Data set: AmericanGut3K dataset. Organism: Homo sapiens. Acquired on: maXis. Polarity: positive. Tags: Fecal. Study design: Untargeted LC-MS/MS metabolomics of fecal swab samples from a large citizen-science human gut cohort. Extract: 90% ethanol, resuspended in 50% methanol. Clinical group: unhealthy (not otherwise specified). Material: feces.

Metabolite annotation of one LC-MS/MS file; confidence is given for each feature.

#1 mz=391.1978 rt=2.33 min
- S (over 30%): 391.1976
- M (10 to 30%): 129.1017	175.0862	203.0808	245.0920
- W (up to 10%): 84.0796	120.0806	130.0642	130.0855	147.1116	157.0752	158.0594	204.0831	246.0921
Likely formula C19H26N4O5 ([M+H]+, ion C19H27N4O5+). Confidence 0.97.
Possible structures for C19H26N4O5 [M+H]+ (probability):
- NCCCCC(NC(=O)CC1NC(=O)C(Cc2ccccc2)NC1=O)C(=O)O (in silico): 0.19
- something else: 0.81
Fragment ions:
- 84.0796 C5H10N+
- 120.0806 C8H10N+
- 129.1017 C6H13N2O+
- 130.0642 C9H8N+
- 130.0855 C6H12NO2+
- 147.1116 C6H15N2O2+
- 157.0752 C10H9N2+
- 158.0594 C10H8NO+
- 175.0862 C10H11N2O+
- 203.0808 C11H11N2O2+
- 245.0920 C13H13N2O3+
- 246.0921 C17H12NO+
- 391.1976 C19H27N4O5+ precursor

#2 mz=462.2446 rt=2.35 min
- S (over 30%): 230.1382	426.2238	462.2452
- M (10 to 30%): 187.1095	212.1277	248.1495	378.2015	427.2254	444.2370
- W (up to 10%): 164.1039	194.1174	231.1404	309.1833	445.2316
Likely formula C20H35N3O9 ([M+H]+, ion C20H36N3O9+). Confidence 0.94.
Possible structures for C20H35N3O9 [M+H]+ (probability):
- CCC(C)C(NCC(=O)C(O)C(O)C(O)CO)C(=O)N1CCCC1C(=O)NC(C)C(=O)O (in silico): 0.09
- CC(C)CC(NCC(=O)C(O)C(O)C(O)CO)C(=O)N1CCCC1C(=O)NC(C)C(=O)O (in silico): 0.09
- something else: 0.82
Fragment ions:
- 187.1095 C11H13N3+•
- 194.1174 C11H16NO2+
- 212.1277 C11H18NO3+
- 230.1382 C11H20NO4+
- 248.1495 C11H22NO5+
- 378.2015 C19H28N3O5+
- 426.2238 C20H32N3O7+
- 462.2452 C20H36N3O9+ precursor

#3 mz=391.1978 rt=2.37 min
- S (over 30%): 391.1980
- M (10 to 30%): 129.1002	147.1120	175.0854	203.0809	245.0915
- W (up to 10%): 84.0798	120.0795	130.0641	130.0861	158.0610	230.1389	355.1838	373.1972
Likely formula C19H26N4O5 ([M+H]+, ion C19H27N4O5+). Confidence 0.94.
Possible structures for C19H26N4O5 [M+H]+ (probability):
- NCCCCC(NC(=O)CC1NC(=O)C(Cc2ccccc2)NC1=O)C(=O)O (in silico): 0.19
- something else: 0.81
Fragment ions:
- 84.0798 C5H10N+
- 120.0795 C8H10N+
- 130.0641 C9H8N+
- 130.0861 C6H12NO2+
- 147.1120 C6H15N2O2+
- 175.0854 C10H11N2O+
- 203.0809 C11H11N2O2+
- 230.1389 C11H20NO4+
- 245.0915 C13H13N2O3+
- 391.1980 C19H27N4O5+ precursor

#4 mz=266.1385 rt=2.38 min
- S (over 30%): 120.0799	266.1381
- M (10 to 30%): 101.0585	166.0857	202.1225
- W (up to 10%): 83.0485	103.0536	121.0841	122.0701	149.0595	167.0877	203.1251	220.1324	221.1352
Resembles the [M+H]+ spectrum of a known compound (O=C(O)C(Cc1ccccc1)NC1CCCC1, m/z 234.1489); the precursor differs by +O2. (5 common, 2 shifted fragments) Likely C14H19NO4, observed as [M+H]+. The scaffold is a hypothesis.
Fragment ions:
- 101.0585 C5H9O2+
- 103.0536 C8H7+
- 120.0799 C8H10N+
- 149.0595 C9H9O2+
- 166.0857 C9H12NO2+
- 220.1324 C13H18NO2+
- 266.1381 C14H20NO4+ precursor

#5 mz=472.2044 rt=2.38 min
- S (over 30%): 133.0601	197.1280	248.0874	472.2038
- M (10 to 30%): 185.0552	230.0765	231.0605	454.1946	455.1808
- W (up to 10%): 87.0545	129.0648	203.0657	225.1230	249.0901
Likely formula C19H29N5O9 ([M+H]+, ion C19H30N5O9+). Confidence 0.95.
Fragment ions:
- 87.0545 C3H7N2O+
- 129.0648 C5H9N2O2+
- 133.0601 C4H9N2O3+
- 185.0552 C7H9N2O4+
- 197.1280 C10H17N2O2+
- 203.0657 C7H11N2O5+
- 225.1230 C11H17N2O3+
- 230.0765 C8H12N3O5+
- 231.0605 C8H11N2O6+
- 248.0874 C8H14N3O6+
- 454.1946 C19H28N5O8+
- 472.2038 C19H30N5O9+ precursor

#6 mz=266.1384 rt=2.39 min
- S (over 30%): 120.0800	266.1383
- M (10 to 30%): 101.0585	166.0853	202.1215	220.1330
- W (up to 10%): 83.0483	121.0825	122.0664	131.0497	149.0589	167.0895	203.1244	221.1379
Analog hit: a known compound | O=C(O)C(Cc1ccccc1)NC1CCCC1 | [M+H]+ | delta +31.9898 | +O2. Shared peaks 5, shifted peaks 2. Formula C14H19NO4, [M+H]+. Most simply two more oxygens, position undetermined. The formula is firmer than the structure.
Fragment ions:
- 101.0585 C5H9O2+
- 120.0800 C8H10N+
- 131.0497 C9H7O+
- 149.0589 C9H9O2+
- 166.0853 C9H12NO2+
- 220.1330 C13H18NO2+
- 266.1383 C14H20NO4+ precursor

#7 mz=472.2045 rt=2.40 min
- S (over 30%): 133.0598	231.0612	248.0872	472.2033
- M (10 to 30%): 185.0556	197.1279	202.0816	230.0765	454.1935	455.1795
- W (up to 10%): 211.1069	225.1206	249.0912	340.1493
Likely formula C19H29N5O9 ([M+H]+, ion C19H30N5O9+). Confidence 0.93.
Fragment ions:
- 133.0598 C4H9N2O3+
- 185.0556 C7H9N2O4+
- 197.1279 C10H17N2O2+
- 202.0816 C7H12N3O4+
- 211.1069 C10H15N2O3+
- 230.0765 C8H12N3O5+
- 231.0612 C8H11N2O6+
- 248.0872 C8H14N3O6+
- 340.1493 C15H22N3O6+
- 454.1935 C19H28N5O8+
- 472.2033 C19H30N5O9+ precursor

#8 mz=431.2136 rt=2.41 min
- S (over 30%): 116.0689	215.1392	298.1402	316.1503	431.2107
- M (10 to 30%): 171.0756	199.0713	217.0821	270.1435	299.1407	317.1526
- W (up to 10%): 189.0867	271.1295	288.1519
Likely formula C18H30N4O8 ([M+H]+, ion C18H31N4O8+). Likely class: Carboxylic acids and derivatives. Confidence 0.99.
Fragment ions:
- 171.0756 C7H11N2O3+
- 189.0867 C7H13N2O4+
- 199.0713 C8H11N2O4+
- 215.1392 C10H19N2O3+
- 217.0821 C8H13N2O5+
- 270.1435 C12H20N3O4+
- 271.1295 C12H19N2O5+
- 316.1503 C13H22N3O6+
- 431.2107 C18H31N4O8+ precursor

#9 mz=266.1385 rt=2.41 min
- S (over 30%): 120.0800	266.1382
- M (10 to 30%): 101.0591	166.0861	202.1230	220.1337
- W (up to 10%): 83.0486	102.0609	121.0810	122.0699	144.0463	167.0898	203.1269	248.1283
Ion formula C14H20NO4+; adduct and structure open. Likely class: Carboxylic acids and derivatives. Confidence 1.00.
Fragment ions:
- 83.0486 C5H7O+
- 101.0591 C5H9O2+
- 120.0800 C8H10N+
- 166.0861 C9H12NO2+
- 202.1230 C13H16NO+
- 220.1337 C13H18NO2+
- 248.1283 C14H18NO3+
- 266.1382 C14H20NO4+ precursor

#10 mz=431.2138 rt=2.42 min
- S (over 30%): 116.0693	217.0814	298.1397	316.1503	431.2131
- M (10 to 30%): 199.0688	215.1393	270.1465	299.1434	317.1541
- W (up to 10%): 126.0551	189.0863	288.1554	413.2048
Likely formula C18H30N4O8 ([M+H]+, ion C18H31N4O8+). Confidence 0.98.
Fragment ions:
- 126.0551 C6H8NO2+
- 189.0863 C7H13N2O4+
- 215.1393 C10H19N2O3+
- 217.0814 C8H13N2O5+
- 288.1554 C12H22N3O5+
- 298.1397 C13H20N3O5+
- 316.1503 C13H22N3O6+
- 431.2131 C18H31N4O8+ precursor

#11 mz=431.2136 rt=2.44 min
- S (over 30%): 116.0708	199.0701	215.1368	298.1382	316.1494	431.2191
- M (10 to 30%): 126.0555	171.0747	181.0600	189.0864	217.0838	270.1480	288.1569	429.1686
Likely formula C18H30N4O8 ([M+H]+, ion C18H31N4O8+). Confidence 0.96.
Fragment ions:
- 116.0708 C5H10NO2+
- 126.0555 C6H8NO2+
- 181.0600 C8H9N2O3+
- 189.0864 C7H13N2O4+
- 199.0701 C8H11N2O4+
- 217.0838 C11H11N3O2+•
- 270.1480 C17H20NO2+
- 298.1382 C13H20N3O5+
- 316.1494 C13H22N3O6+

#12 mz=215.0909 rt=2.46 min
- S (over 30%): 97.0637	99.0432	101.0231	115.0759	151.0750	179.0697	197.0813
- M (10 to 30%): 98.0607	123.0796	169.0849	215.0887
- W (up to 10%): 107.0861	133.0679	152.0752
Likely formula C10H14O5 ([M+H]+, ion C10H15O5+). Confidence 0.96.
Possible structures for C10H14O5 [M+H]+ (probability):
- 5-(2-methyl-5-oxooxolan-2-yl)-4-oxopentanoic acid, CC1(CC(=O)CCC(=O)O)CCC(=O)O1: 0.07
- CC(=O)CCC(=O)CC(=O)CCC(=O)O (in silico): 0.05
- something else: 0.88
Fragment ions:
- 97.0637 C6H9O+
- 99.0432 C5H7O2+
- 101.0231 C4H5O3+
- 107.0861 C8H11+
- 115.0759 C6H11O2+
- 123.0796 C8H11O+
- 151.0750 C9H11O2+
- 169.0849 C9H13O3+
- 179.0697 C10H11O3+
- 197.0813 C10H13O4+
- 215.0887 C10H15O5+ precursor
